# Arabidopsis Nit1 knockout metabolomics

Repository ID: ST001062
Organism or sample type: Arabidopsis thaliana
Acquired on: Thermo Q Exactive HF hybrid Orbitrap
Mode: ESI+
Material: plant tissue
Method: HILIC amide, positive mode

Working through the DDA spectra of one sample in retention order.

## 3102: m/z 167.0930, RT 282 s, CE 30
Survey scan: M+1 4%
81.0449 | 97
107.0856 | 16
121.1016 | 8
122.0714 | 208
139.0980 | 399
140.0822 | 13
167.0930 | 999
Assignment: Composition C7H11N4O+; not identified further.
Annotated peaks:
81.0449 = C4H5N2+ (C3H6N2O lost)
122.0714 = C6H8N3+ (CH3NO lost)
139.0980 = C6H11N4+ (CO lost)
167.0930 = precursor

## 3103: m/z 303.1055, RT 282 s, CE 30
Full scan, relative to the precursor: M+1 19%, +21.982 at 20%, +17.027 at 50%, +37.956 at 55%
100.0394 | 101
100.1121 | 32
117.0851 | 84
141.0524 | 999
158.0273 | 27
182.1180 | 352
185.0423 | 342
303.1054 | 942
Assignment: Ion C11H20NaO8+, likely [M+Na]+ of C11H20O8; structure open.
Annotated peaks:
141.0524 = C5H10NaO3+
185.0423 = C6H10NaO5+
303.1054 = precursor

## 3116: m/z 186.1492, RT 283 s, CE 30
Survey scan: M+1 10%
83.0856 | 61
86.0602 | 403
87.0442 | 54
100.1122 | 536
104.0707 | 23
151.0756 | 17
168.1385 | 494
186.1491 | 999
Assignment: Composition C10H20NO2+; not identified further.
Annotated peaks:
83.0856 = C6H11+
86.0602 = C4H8NO+
87.0442 = C4H7O2+ (C6H13N lost)
100.1122 = C6H14N+ (C4H6O2 lost)
104.0707 = C4H10NO2+ (C6H10 lost)
168.1385 = C10H18NO+ (H2O lost)
186.1491 = precursor

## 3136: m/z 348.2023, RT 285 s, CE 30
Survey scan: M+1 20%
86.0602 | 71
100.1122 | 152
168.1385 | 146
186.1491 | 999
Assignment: Composition C16H30NO7+; not identified further. Likely class: Fatty Acyls.
Annotated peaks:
86.0602 = C4H8NO+
100.1122 = C6H14N+
168.1385 = C10H18NO+
186.1491 = C10H20NO2+

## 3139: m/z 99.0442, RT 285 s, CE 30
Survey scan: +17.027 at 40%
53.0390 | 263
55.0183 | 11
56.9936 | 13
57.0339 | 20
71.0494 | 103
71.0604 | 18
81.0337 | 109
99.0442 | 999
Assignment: Composition C5H7O2+; not identified further.
Annotated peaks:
53.0390 = C4H5+ (CH2O2 lost)
57.0339 = C3H5O+ (C2H2O lost)
71.0494 = C4H7O+ (CO lost)
81.0337 = C5H5O+ (H2O lost)
99.0442 = precursor

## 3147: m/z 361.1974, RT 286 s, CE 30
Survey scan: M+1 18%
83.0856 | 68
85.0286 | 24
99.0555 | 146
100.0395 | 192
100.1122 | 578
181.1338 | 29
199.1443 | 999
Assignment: Ion C16H29N2O7+, likely [M+H]+ of C16H28N2O7; structure open.
Annotated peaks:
83.0856 = C6H11+
99.0555 = C4H7N2O+
100.0395 = C4H6NO2+
100.1122 = C6H14N+
199.1443 = C10H19N2O2+

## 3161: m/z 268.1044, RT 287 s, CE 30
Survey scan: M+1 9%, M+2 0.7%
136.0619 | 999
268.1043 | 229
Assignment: Best structure, with high confidence: Adenosine, Nc1ncnc2c1ncn2C1OC(CO)C(O)C1O (C10H13N5O4, [M+H]+). Likely class: Purine nucleosides.
Structure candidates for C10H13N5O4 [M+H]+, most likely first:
Adenosine, Nc1ncnc2c1ncn2C1OC(CO)C(O)C1O (0.90)
something else (0.10)
Annotated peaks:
136.0619 = C5H6N5+ protonated adenine
268.1043 = precursor

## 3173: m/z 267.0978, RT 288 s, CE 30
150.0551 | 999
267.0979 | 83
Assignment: Ion C12H15N2O5+, likely [M+H]+ of C12H14N2O5; structure open.
Structure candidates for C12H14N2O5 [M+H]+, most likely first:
O=C(O)CCC(=O)NC(Cc1ccncc1)C(=O)O (in silico) (0.16)
something else (0.84)
Annotated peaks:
150.0551 = C8H8NO2+
267.0979 = precursor

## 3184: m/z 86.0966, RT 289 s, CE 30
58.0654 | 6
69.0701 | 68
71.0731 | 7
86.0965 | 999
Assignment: Composition C5H12N+; not identified further.
Annotated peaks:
58.0654 = C3H8N+ (C2H4 lost)
69.0701 = C5H9+ (NH3 lost)
86.0965 = precursor

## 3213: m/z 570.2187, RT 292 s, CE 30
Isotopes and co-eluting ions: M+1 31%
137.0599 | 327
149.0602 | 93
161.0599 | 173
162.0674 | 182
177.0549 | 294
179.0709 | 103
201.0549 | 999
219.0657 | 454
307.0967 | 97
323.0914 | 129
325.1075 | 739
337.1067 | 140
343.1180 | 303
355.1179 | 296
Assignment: Ion C26H36NO13+, likely [M+NH4]+ of C26H32O13; structure open.
Structure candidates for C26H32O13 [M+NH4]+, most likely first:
COc1cc(C=CC(=O)O)ccc1OC(CO)C(O)c1ccc(OC2OC(CO)C(O)C(O)C2O)c(OC)c1 (0.08)
COc1cc(C(OC2OC(CO)C(O)C(O)C2O)C(CO)Oc2ccc(C=CC(=O)O)cc2OC)ccc1O (in silico) (0.05)
something else (0.87)
Annotated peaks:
137.0599 = C8H9O2+
149.0602 = C9H9O2+
161.0599 = C10H9O2+
162.0674 = C10H10O2+•
177.0549 = C10H9O3+
179.0709 = C10H11O3+
201.0549 = C12H9O3+
219.0657 = C12H11O4+
307.0967 = C19H15O4+
343.1180 = C19H19O6+

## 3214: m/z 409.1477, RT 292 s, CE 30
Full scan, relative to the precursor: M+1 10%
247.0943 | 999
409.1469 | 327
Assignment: Ion C18H26NaO9+, likely [M+Na]+ of C18H26O9; structure open.
Annotated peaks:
247.0943 = C12H16NaO4+
409.1469 = precursor

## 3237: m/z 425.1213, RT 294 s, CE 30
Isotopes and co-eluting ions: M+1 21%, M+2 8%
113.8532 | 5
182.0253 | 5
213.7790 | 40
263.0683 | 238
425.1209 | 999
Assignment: Ion C18H26KO9+, likely [M+K]+ of C18H26O9; structure open. Another ion of the same compound would help confirm this.
Annotated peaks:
263.0683 = C12H16KO4+
425.1209 = precursor

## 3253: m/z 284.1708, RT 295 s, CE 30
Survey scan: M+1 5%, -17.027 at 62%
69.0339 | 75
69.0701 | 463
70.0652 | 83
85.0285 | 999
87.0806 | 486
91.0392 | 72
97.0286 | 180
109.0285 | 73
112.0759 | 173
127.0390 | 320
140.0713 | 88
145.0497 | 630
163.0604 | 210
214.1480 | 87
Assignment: Ion C11H26NO7+, likely [M+NH4]+ of C11H22O7; structure open. Likely class: Fatty Acyls.
Annotated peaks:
69.0339 = C4H5O+
69.0701 = C5H9+
85.0285 = C4H5O2+
87.0806 = C5H11O+
91.0392 = C3H7O3+
97.0286 = C5H5O2+
109.0285 = C6H5O2+
127.0390 = C6H7O3+
145.0497 = C6H9O4+

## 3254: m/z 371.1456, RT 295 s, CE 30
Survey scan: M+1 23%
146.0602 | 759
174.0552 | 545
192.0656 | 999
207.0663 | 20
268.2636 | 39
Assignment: Ion C16H23N2O8+, likely [M+NH4]+ of C16H19NO8; structure open.
Structure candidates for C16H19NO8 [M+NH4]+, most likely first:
2-oxindole-3-acetyl-glucose, O=C(CC1C(=O)Nc2ccccc21)OC1OC(CO)C(O)C(O)C1O (0.35)
O=C(O)Cc1cn(OC2OC(CO)C(O)C(O)C2O)c2ccccc12 (0.03)
O=C(O)CC1C(=O)N(C2OC(CO)C(O)C(O)C2O)c2ccccc21 (0.03)
something else (0.59)
Annotated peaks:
146.0602 = C9H8NO+
174.0552 = C10H8NO2+
192.0656 = C10H10NO3+

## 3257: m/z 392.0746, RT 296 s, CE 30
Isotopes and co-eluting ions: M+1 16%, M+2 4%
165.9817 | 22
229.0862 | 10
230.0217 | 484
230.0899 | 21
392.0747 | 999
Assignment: Ion C16H19KNO8+, likely [M+K]+ of C16H19NO8; structure open. Another ion of the same compound would help confirm this.
Annotated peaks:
230.0217 = C10H9KNO3+
392.0747 = precursor

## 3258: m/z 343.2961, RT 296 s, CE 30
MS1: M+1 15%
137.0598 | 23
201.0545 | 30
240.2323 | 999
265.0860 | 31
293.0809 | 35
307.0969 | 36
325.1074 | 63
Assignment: Composition C19H39N2O3+; not identified further. Likely class: Carboxylic acids and derivatives.
Annotated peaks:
240.2323 = C15H30NO+

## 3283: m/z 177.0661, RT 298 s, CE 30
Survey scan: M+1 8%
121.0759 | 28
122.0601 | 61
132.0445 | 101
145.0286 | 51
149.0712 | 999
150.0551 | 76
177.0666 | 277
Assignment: Ion C9H9N2O2+, likely [M+H]+ of C9H8N2O2; structure open. Likely class: Indoles and derivatives.
Structure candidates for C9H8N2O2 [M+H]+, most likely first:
N-(5-hydroxy-1H-indol-3-yl)formamide, O=CNc1c[nH]c2ccc(O)cc12 (0.48)
N-(4-hydroxy-1H-indol-3-yl)formamide, O=CNc1c[nH]c2cccc(O)c12 (0.04)
something else (0.48)
Annotated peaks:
122.0601 = C7H8NO+ (C2HNO lost)
132.0445 = C8H6NO+ (CH3NO lost)
149.0712 = C8H9N2O+ (CO lost)
150.0551 = C8H8NO2+ (HCN lost)
177.0666 = precursor

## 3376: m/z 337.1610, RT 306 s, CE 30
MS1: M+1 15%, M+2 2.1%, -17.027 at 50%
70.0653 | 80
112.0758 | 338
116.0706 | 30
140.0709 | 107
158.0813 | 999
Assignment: Ion C13H25N2O8+, likely [M+NH4]+ of C13H21NO8; structure open. Likely class: Carboxylic acids and derivatives.
Structure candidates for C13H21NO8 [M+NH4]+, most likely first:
CC(=O)N1CCCC1C(=O)OC1OC(CO)C(O)C(O)C1O (in silico) (0.16)
something else (0.84)
Annotated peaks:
70.0653 = C4H8N+
112.0758 = C6H10NO+
140.0709 = C7H10NO2+
158.0813 = C7H12NO3+

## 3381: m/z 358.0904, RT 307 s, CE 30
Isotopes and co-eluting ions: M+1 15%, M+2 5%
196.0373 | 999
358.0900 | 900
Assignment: Ion C13H21KNO8+, likely [M+K]+ of C13H21NO8; structure open. Likely class: Carboxylic acids and derivatives. Another ion of the same compound would help confirm this.
Annotated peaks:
196.0373 = C7H11KNO3+
358.0900 = precursor

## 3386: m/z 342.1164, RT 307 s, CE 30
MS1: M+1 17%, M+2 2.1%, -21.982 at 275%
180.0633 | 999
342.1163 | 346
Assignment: Ion C13H21NNaO8+, likely [M+Na]+ of C13H21NO8; structure open. Likely class: Carboxylic acids and derivatives. Another ion of the same compound would help confirm this.
Annotated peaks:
180.0633 = C7H11NNaO3+
342.1163 = precursor

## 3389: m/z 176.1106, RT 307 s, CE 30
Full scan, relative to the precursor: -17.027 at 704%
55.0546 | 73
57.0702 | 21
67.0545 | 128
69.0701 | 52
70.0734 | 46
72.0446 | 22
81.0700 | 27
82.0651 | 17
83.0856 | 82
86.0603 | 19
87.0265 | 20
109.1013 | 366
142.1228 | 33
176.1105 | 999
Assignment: Composition C8H18NOS+; not identified further.
Annotated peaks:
55.0546 = C4H7+
57.0702 = C4H9+
67.0545 = C5H7+
69.0701 = C5H9+
72.0446 = C3H6NO+
81.0700 = C6H9+ (C2H9NOS lost)
82.0651 = C5H8N+ (C3H10OS lost)
83.0856 = C6H11+ (C2H7NOS lost)
86.0603 = C4H8NO+ (C4H10S lost)
87.0265 = C4H7S+ (C4H11NO lost)
109.1013 = C8H13+ (H5NOS lost)
142.1228 = C8H16NO+ (H2S lost)
176.1105 = precursor

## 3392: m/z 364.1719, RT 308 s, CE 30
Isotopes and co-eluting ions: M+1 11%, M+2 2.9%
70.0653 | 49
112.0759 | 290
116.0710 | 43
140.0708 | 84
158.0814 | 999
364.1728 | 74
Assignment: Level 4: C14H25N3O8 | [M+H]+.
Annotated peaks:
70.0653 = C4H8N+
112.0759 = C6H10NO+
116.0710 = C5H10NO2+
140.0708 = C7H10NO2+
158.0814 = C7H12NO3+
364.1728 = precursor

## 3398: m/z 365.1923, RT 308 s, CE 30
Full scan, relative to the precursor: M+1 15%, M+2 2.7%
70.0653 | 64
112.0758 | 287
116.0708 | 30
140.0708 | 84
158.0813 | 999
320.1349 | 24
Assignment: Best ion formula, uncertain: C15H29N2O8+. Likely class: Carboxylic acids and derivatives.
Annotated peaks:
70.0653 = C4H8N+
112.0758 = C6H10NO+
140.0708 = C7H10NO2+
158.0813 = C7H12NO3+

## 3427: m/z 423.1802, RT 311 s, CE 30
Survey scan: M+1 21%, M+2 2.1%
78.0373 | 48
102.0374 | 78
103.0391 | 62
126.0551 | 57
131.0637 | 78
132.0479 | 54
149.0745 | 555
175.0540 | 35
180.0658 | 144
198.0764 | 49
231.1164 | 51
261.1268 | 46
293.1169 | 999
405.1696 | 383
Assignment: Ion C17H31N2O8S+, likely [M+H]+ of C17H30N2O8S; structure open.
Structure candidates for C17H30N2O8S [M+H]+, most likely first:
CC(C)(CO)C(O)C(=O)NCCC(=O)NCCSC(=O)CC(O)CCC(=O)O (0.11)
CC(O)(CC(=O)O)CC(=O)SCCNC(=O)CCNC(=O)C(O)C(C)(C)CO (in silico) (0.05)
something else (0.84)
Annotated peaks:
78.0373 = C2H8NS+
102.0374 = C4H8NS+
103.0391 = C4H7O3+
126.0551 = C6H8NO2+
131.0637 = C5H11N2S+
132.0479 = C5H10NOS+
149.0745 = C5H13N2OS+
180.0658 = C9H10NO3+
198.0764 = C9H12NO4+
231.1164 = C10H19N2O2S+
261.1268 = C11H21N2O3S+
293.1169 = C11H21N2O5S+
405.1696 = C17H29N2O7S+ (H2O lost)

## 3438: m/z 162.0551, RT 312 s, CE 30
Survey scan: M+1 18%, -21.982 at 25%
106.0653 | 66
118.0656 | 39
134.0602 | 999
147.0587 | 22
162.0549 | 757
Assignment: Composition C9H8NO2+; not identified further.
Annotated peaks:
106.0653 = C7H8N+ (C2O2 lost)
134.0602 = C8H8NO+ (CO lost)
162.0549 = precursor

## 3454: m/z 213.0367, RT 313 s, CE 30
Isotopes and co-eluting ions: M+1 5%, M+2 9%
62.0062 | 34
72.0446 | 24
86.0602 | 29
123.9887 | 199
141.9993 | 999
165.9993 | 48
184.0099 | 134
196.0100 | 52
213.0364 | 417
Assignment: Ion C5H13N2O3S2+, likely [M+H]+ of C5H12N2O3S2; structure open. Likely class: Carboxylic acids and derivatives.
Structure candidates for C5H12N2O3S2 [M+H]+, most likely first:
NCCC(=O)NCCS(=O)(O)=S (in silico) (0.20)
something else (0.80)
Annotated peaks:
123.9887 = C2H6NOS2+ (C3H7NO2 lost)
141.9993 = C2H8NO2S2+ (C3H5NO lost)
165.9993 = C4H8NO2S2+ (CH5NO lost)
184.0099 = C4H10NO3S2+ (CH3N lost)
196.0100 = C5H10NO3S2+ (NH3 lost)
213.0364 = precursor

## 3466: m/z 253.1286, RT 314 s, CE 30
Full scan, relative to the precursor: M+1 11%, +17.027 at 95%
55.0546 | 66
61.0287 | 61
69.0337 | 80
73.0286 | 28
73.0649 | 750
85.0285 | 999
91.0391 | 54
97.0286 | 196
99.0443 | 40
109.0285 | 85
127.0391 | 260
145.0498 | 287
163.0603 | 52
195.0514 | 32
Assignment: Ion C10H21O7+, likely [M+H]+ of C10H20O7; structure open.
Annotated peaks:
55.0546 = C4H7+
61.0287 = C2H5O2+
69.0337 = C4H5O+
73.0649 = C4H9O+
85.0285 = C4H5O2+
91.0391 = C3H7O3+
97.0286 = C5H5O2+
99.0443 = C5H7O2+
109.0285 = C6H5O2+
127.0391 = C6H7O3+
163.0603 = C6H11O5+ (C4H10O2 lost)

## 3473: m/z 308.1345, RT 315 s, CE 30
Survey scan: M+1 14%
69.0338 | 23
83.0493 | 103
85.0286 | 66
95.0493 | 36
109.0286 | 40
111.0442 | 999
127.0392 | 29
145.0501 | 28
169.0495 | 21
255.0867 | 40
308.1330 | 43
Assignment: Composition C12H22NO8+; not identified further. Likely class: Organooxygen compounds.
Annotated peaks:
83.0493 = C5H7O+
85.0286 = C4H5O2+
111.0442 = C6H7O2+
308.1330 = precursor

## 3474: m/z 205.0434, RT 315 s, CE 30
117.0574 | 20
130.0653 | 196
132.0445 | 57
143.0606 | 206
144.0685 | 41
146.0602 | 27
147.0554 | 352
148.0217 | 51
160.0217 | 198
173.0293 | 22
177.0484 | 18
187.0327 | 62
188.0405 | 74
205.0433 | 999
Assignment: Composition C10H9N2OS+; not identified further.
Annotated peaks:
130.0653 = C9H8N+ (CHNOS lost)
132.0445 = C8H6NO+ (C2H3NS lost)
143.0606 = C9H7N2+ (CH2OS lost)
144.0685 = C9H8N2+•
146.0602 = C9H8NO+ (CHNS lost)
147.0554 = C8H7N2O+ (C2H2S lost)
148.0217 = C8H6NS+ (C2H3NO lost)
160.0217 = C9H6NS+ (CH3NO lost)
177.0484 = C9H9N2S+ (CO lost)
187.0327 = C10H7N2S+ (H2O lost)
188.0405 = C10H8N2S+•
205.0433 = precursor

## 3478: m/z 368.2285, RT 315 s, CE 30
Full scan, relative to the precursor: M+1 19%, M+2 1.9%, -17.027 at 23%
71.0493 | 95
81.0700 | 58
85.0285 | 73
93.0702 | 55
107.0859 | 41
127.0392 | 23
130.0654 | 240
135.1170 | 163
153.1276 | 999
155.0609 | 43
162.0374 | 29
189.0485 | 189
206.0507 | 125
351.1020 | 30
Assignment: Composition C16H34NO8+; not identified further.
Annotated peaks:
71.0493 = C4H7O+
81.0700 = C6H9+
85.0285 = C4H5O2+
93.0702 = C7H9+
107.0859 = C8H11+
135.1170 = C10H15+
153.1276 = C10H17O+
